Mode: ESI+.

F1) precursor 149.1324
51.977:4
59.054:4
67.055:9 <C5H7+ (loss of C6H10)>
69.070:7 <C5H9+ (loss of C6H8)>
69.976:4
79.055:12 <C6H7+ (loss of C5H10)>
81.070:25 <C6H9+ (loss of C5H8)>
81.107:5
93.070:35 <C7H9+ (loss of C4H8)>
95.086:4 <C7H11+ (loss of C4H6)>
105.070:5 <C8H9+ (loss of C3H8)>
107.086:44 <C8H11+ (loss of C3H6)>
121.101:24 <C9H13+ (loss of C2H4)>
138.009:5
149.133:100 <C11H17+ (precursor)>
Call: The ion is C11H17+. Confidence 1.00. RT = 1293 s

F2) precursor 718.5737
57.034:8 <C3H5O+>
57.071:23 <C4H9+>
69.071:4
71.086:18 <C5H11+>
83.086:3
85.102:13 <C6H13+>
86.097:5 <C5H12N+>
184.073:100 <C5H15NO4P+>
Call: ether phosphatidylcholine; PC O-32:1; C40H80NO7P; [M+H]+. RT = 1294 s

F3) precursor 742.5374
55.055:16 <C4H7+>
57.071:64 <C4H9+>
67.055:55 <C5H7+>
69.071:34 <C5H9+>
71.086:58 <C5H11+>
79.055:27 <C6H7+>
81.070:83 <C6H9+>
83.086:40 <C6H11+>
85.102:39 <C6H13+>
91.055:16 <C7H7+>
93.070:63 <C7H9+>
95.086:100 <C7H11+>
97.102:29 <C7H13+>
107.086:38 <C8H11+>
109.101:54 <C8H13+>
121.102:35 <C9H13+>
123.117:29 <C9H15+>
135.117:27 <C10H15+>
163.148:18 <C12H19+>
184.073:72 <C5H15NO4P+>
332.296:16 <C22H38NO+>
601.520:84 <C39H69O4+>
Call: The ion is C41H77NO8P+. Likely class: Glycerophospholipids. Confidence 1.00. RT = 1295 s

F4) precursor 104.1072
58.066:2 <C3H8N+ dimethyliminium>
60.082:18 <C3H10N+ protonated trimethylamine>
62.930:12
104.107:100 <C5H14NO+ (precursor)>
Call: Choline, C[N+](C)(C)CCO; C5H14NO, [M]+. No standard was run. Confidence 0.92. RT = 1297 s.
Candidates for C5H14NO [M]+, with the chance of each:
Choline, C[N+](C)(C)CCO: 0.92
none of these: 0.08

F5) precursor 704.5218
55.055:13 <C4H7+>
57.071:42 <C4H9+>
67.055:27 <C5H7+>
69.070:49 <C5H9+>
71.086:30 <C5H11+>
81.070:65 <C6H9+>
83.086:47 <C6H11+>
85.102:21 <C6H13+>
95.086:83 <C7H11+>
97.102:55 <C7H13+>
109.102:56 <C8H13+>
111.117:29 <C8H15+>
121.101:24 <C9H13+>
123.117:30 <C9H15+>
135.117:18 <C10H15+>
137.133:17 <C10H17+>
149.133:12 <C11H17+>
151.148:11 <C11H19+>
184.074:17 <C5H15NO4P+>
265.252:23
327.290:24 <C20H39O3+>
563.504:100 <C36H67O4+>
Call: The ion is C38H75NO8P+. Likely class: Glycerophospholipids. Confidence 1.00. RT = 1300 s

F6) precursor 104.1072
58.066:2 <C3H8N+ dimethyliminium>
59.074:1
60.081:17 <C3H10N+ protonated trimethylamine>
62.930:10
104.107:100 <C5H14NO+ (precursor)>
Call: Choline, C[N+](C)(C)CCO; C5H14NO, [M]+. No standard was run. Confidence 0.92. RT = 1308 s.
Candidates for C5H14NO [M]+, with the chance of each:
Choline, C[N+](C)(C)CCO: 0.92
none of these: 0.08

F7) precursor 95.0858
53.039:3 <C4H5+ (loss of C3H6)>
55.055:20 <C4H7+ (loss of C3H4)>
67.055:66 <C5H7+ (loss of C2H4)>
80.063:2
92.037:5
93.070:15
95.086:100 <C7H11+ (precursor)>
Call: The ion is C7H11+. May be an in-source fragment. Confidence 1.00. RT = 1309 s

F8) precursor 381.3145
55.055:10 <C4H7+>
57.071:13 <C4H9+>
69.071:17 <C5H9+>
83.086:21 <C6H11+>
97.101:22 <C7H13+>
111.117:12 <C8H15+>
195.117:15 <C15H15+>
197.133:16 <C15H17+>
201.128:10 <C14H17O+>
209.133:45 <C16H17+>
211.149:19 <C16H19+>
213.127:32 <C15H17O+>
215.143:23 <C15H19O+>
223.148:26 <C17H19+>
227.143:100 <C16H19O+>
229.160:18 <C16H21O+>
237.164:28 <C18H21+>
241.159:34 <C17H21O+>
251.180:23 <C19H23+>
255.174:19
363.304:80
381.314:20 <C27H41O+ (precursor)>
Call: The ion is C27H41O+. Confidence 0.99. RT = 1310 s

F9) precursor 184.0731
60.081:9 <C3H10N+>
86.097:41 <C5H12N+ (loss of H3PO4)>
98.984:2
125.000:23 <C2H6O4P+ (loss of C3H9N)>
184.073:100 <C5H15NO4P+ (precursor)>
Call: The ion is C5H15NO4P+. May be an in-source fragment. Confidence 1.00. RT = 1312 s

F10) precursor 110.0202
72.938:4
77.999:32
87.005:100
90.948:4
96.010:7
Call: Unknown. RT = 1314 s

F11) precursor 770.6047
55.055:21 <C4H7+>
57.034:16 <C3H5O+>
57.071:39 <C4H9+>
67.055:9 <C5H7+>
69.071:47 <C5H9+>
71.086:37 <C5H11+>
81.070:19 <C6H9+>
83.086:53 <C6H11+>
85.102:21 <C6H13+>
86.097:5 <C5H12N+>
93.071:6 <C7H9+>
95.086:22 <C7H11+>
97.102:45 <C7H13+>
109.102:13 <C8H13+>
111.117:22 <C8H15+>
121.101:7 <C9H13+>
123.118:4 <C9H15+>
125.132:6 <C9H17+>
146.982:11
184.073:100 <C5H15NO4P+>
185.077:6
334.311:6 <C22H40NO+>
Call: The ion is C44H85NO7P+. Likely class: Glycerophospholipids. Confidence 0.91. RT = 1314 s

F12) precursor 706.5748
57.034:30 <C3H5O+>
57.071:100 <C4H9+>
69.071:8 <C5H9+>
71.086:71 <C5H11+>
80.116:4
81.070:6 <C6H9+>
83.086:9 <C6H11+>
85.028:4 <C4H5O2+>
85.102:50 <C6H13+>
95.086:14 <C7H11+>
97.102:6 <C7H13+>
109.102:5 <C8H13+>
111.117:6 <C8H15+>
123.117:8 <C9H15+>
138.128:4
184.073:14 <C5H15NO4P+>
189.834:4
279.981:5
282.279:5
438.047:5
541.735:5
Call: The ion is C39H81NO7P+. Confidence 0.98. RT = 1315 s

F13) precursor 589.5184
55.055:22 <C4H7+>
57.071:53 <C4H9+>
67.055:66 <C5H7+>
69.071:38 <C5H9+>
71.086:38 <C5H11+>
79.055:15 <C6H7+>
81.070:94 <C6H9+>
83.086:49 <C6H11+>
85.102:20 <C6H13+>
93.070:24 <C7H9+>
95.086:100 <C7H11+>
97.065:7 <C6H9O+>
97.102:32 <C7H13+>
107.086:12 <C8H11+>
109.102:57 <C8H13+>
111.117:9 <C8H15+>
121.101:13 <C9H13+>
123.117:32 <C9H15+>
133.101:7 <C10H13+>
135.117:12 <C10H15+>
137.133:11 <C10H17+>
161.133:7 <C12H17+>
Call: The ion is C38H69O4+. Likely class: Glycerolipids. Confidence 0.99. RT = 1316 s

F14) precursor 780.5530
57.071:12 <C4H9+>
67.055:10 <C5H7+>
69.071:7 <C5H9+>
71.086:11 <C5H11+>
79.055:7 <C6H7+>
81.070:15 <C6H9+>
83.086:7 <C6H11+>
85.102:8 <C6H13+>
86.097:7 <C5H12N+>
91.055:13 <C7H7+>
93.070:11 <C7H9+>
95.086:17 <C7H11+>
97.102:6 <C7H13+>
105.071:7 <C8H9+>
107.086:6 <C8H11+>
109.101:11 <C8H13+>
117.070:6 <C9H9+>
119.086:8 <C9H11+>
131.086:9 <C10H11+>
184.073:100 <C5H15NO4P+>
353.306:8 <C22H41O3+>
355.320:24
Call: PC 36:5, C44H78NO8P, [M+H]+; phosphatidylcholine by its class-specific fragments. Only the total of carbons and double bonds is known. RT = 1316 s

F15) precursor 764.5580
55.055:40 <C4H7+>
57.034:22 <C3H5O+>
57.071:53 <C4H9+>
67.055:16 <C5H7+>
69.071:100 <C5H9+>
71.086:31 <C5H11+>
79.055:6 <C6H7+>
81.070:22 <C6H9+>
83.086:97 <C6H11+>
85.102:18 <C6H13+>
93.071:7 <C7H9+>
95.086:22 <C7H11+>
97.102:86 <C7H13+>
105.070:5 <C8H9+>
109.102:12 <C8H13+>
111.117:39 <C8H15+>
117.070:5 <C9H9+>
120.966:5
131.086:8 <C10H11+>
164.008:6
184.073:73 <C5H15NO4P+>
328.265:9 <C22H34NO+>
Call: Level 3: PC O-36:6 | C44H78NO7P | [M+H]+. Only the total of carbons and double bonds is known. RT = 1317 s

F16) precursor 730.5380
55.055:14 <C4H7+>
57.071:41 <C4H9+>
67.055:54 <C5H7+>
69.071:33 <C5H9+>
71.086:34 <C5H11+>
81.070:91 <C6H9+>
83.086:48 <C6H11+>
85.102:21 <C6H13+>
93.070:16 <C7H9+>
95.086:100 <C7H11+>
97.102:44 <C7H13+>
107.086:11 <C8H11+>
109.102:60 <C8H13+>
111.117:14 <C8H15+>
121.101:16 <C9H13+>
123.117:41 <C9H15+>
135.117:12 <C10H15+>
137.133:18 <C10H17+>
184.073:31 <C5H15NO4P+>
263.237:14 <C18H31O+>
339.289:17 <C21H39O3+>
589.520:62 <C38H69O4+>
Call: The ion is C40H77NO8P+. Likely class: Glycerophospholipids. Confidence 1.00. RT = 1320 s

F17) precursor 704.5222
55.055:15 <C4H7+>
57.071:56 <C4H9+>
67.055:34 <C5H7+>
69.071:45 <C5H9+>
71.086:33 <C5H11+>
81.070:77 <C6H9+>
83.086:49 <C6H11+>
85.102:29 <C6H13+>
95.086:94 <C7H11+>
97.102:41 <C7H13+>
109.102:57 <C8H13+>
111.117:22 <C8H15+>
121.102:28 <C9H13+>
123.117:34 <C9H15+>
135.117:23 <C10H15+>
137.133:18 <C10H17+>
149.132:11 <C11H17+>
151.148:11 <C11H19+>
184.074:32 <C5H15NO4P+>
265.253:15 <C18H33O+>
327.290:23 <C20H39O3+>
563.503:100 <C36H67O4+>
Call: The ion is C38H75NO8P+. Likely class: Glycerophospholipids. Confidence 1.00. RT = 1322 s

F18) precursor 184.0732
60.081:8 <C3H10N+>
86.097:37 <C5H12N+ (loss of H3PO4)>
125.000:23 <C2H6O4P+ (loss of C3H9N)>
184.073:100 <C5H15NO4P+ (precursor)>
Call: The ion is C5H15NO4P+. Confidence 1.00. RT = 1323 s

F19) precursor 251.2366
55.055:21 <C4H7+>
57.071:27 <C4H9+>
67.055:28 <C5H7+>
69.071:52 <C5H9+>
71.086:15 <C5H11+>
81.070:60 <C6H9+>
83.086:64 <C6H11+>
93.070:19 <C7H9+>
95.086:51 <C7H11+>
97.102:57 <C7H13+>
107.086:19 <C8H11+>
109.102:38 <C8H13+>
111.081:15 <C7H11O+>
111.117:26 <C8H15+>
121.101:34 <C9H13+>
123.117:16 <C9H15+>
135.117:50 <C10H15+>
149.133:33 <C11H17+>
163.148:23 <C12H19+ (loss of C5H12O)>
177.164:17 <C13H21+ (loss of C4H10O)>
233.226:54 <C17H29+ (loss of H2O)>
251.237:100 <C17H31O+ (precursor)>
Call: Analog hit: FA 18:1 | [M+H-H2O]+ | delta -14.0157 | -CH2. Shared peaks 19, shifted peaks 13. That gives C17H31O+. RT = 1323 s

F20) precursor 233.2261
55.055:7 <C4H7+>
57.071:8 <C4H9+>
67.055:15 <C5H7+>
69.070:10 <C5H9+>
79.055:14 <C6H7+>
81.071:36 <C6H9+>
83.086:13 <C6H11+>
93.070:29 <C7H9+>
95.086:40 <C7H11+>
97.102:8 <C7H13+>
107.086:44 <C8H11+>
109.102:24 <C8H13+>
121.101:72 <C9H13+>
123.117:12 <C9H15+>
135.117:81 <C10H15+ (loss of C7H14)>
137.133:14 <C10H17+ (loss of C7H12)>
140.870:4
149.133:59 <C11H17+ (loss of C6H12)>
163.148:34 <C12H19+ (loss of C5H10)>
177.164:15 <C13H21+ (loss of C4H8)>
191.180:7 <C14H23+ (loss of C3H6)>
233.227:100 <C17H29+ (precursor)>
Call: The ion is C17H29+. Confidence 1.00. RT = 1323 s

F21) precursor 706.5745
55.055:4 <C4H7+>
57.034:37 <C3H5O+>
57.071:100 <C4H9+>
64.912:3
69.070:5 <C5H9+>
71.086:95 <C5H11+>
81.070:8 <C6H9+>
83.086:8 <C6H11+>
85.102:59 <C6H13+>
95.086:9 <C7H11+>
97.102:6 <C7H13+>
98.105:4
109.101:6 <C8H13+>
123.117:5 <C9H15+>
184.074:13 <C5H15NO4P+>
282.280:6 <C18H36NO+>
565.549:5
Call: The ion is C39H81NO7P+. Likely class: Glycerophospholipids. Confidence 0.98. RT = 1326 s

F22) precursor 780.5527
57.071:20 <C4H9+>
67.055:14 <C5H7+>
69.071:10 <C5H9+>
71.086:15 <C5H11+>
79.055:9 <C6H7+>
81.070:19 <C6H9+>
83.086:11 <C6H11+>
85.102:13 <C6H13+>
91.055:11 <C7H7+>
93.070:13 <C7H9+>
95.086:27 <C7H11+>
97.102:9 <C7H13+>
105.070:9 <C8H9+>
107.086:7 <C8H11+>
109.101:14 <C8H13+>
119.086:10 <C9H11+>
131.086:10 <C10H11+>
145.101:7 <C11H13+>
159.117:7 <C12H15+>
184.073:100 <C5H15NO4P+>
355.320:37
639.534:7
Call: The ion is C44H79NO8P+. Confidence 0.98. RT = 1327 s

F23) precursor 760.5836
55.055:5 <C4H7+>
57.071:20 <C4H9+>
67.055:10 <C5H7+>
69.071:16 <C5H9+>
71.086:22 <C5H11+>
81.070:22 <C6H9+>
83.086:17 <C6H11+>
85.102:15 <C6H13+>
86.097:4 <C5H12N+>
93.070:4 <C7H9+>
95.086:30 <C7H11+>
97.102:19 <C7H13+>
109.101:19 <C8H13+>
111.117:9 <C8H15+>
121.101:5 <C9H13+>
123.117:10 <C9H15+>
135.117:7 <C10H15+>
137.133:3
184.073:100 <C5H15NO4P+>
185.077:4
322.311:4
619.567:23 <C40H75O4+>
Call: Precursor ion composition C42H83NO8P+; no structure assigned. RT = 1329 s

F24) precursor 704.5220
55.055:12 <C4H7+>
57.071:55 <C4H9+>
67.055:26 <C5H7+>
69.071:50 <C5H9+>
71.086:50 <C5H11+>
81.070:74 <C6H9+>
83.086:54 <C6H11+>
85.102:27 <C6H13+>
95.086:100 <C7H11+>
97.102:47 <C7H13+>
109.101:53 <C8H13+>
111.117:22 <C8H15+>
121.101:33 <C9H13+>
123.117:33 <C9H15+>
135.117:27 <C10H15+>
137.133:17 <C10H17+>
149.133:15 <C11H17+>
184.074:18 <C5H15NO4P+>
265.252:14
313.273:12
327.288:19
563.504:78 <C36H67O4+>
Call: The ion is C38H75NO8P+. Likely class: Glycerophospholipids. Confidence 1.00. RT = 1333 s

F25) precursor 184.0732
60.081:8 <C3H10N+>
71.074:1
86.097:37 <C5H12N+ (loss of H3PO4)>
125.000:22 <C2H6O4P+ (loss of C3H9N)>
184.073:100 <C5H15NO4P+ (precursor)>
Call: The ion is C5H15NO4P+. May be an in-source fragment. Confidence 1.00. RT = 1333 s

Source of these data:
Source: Caenorhabditis elegans
MS platform: Q Exactive HF
Genotype: wild type (N2)
Method: MS2 acquisition: top5
Material: worm body (endo-metabolome)
Study: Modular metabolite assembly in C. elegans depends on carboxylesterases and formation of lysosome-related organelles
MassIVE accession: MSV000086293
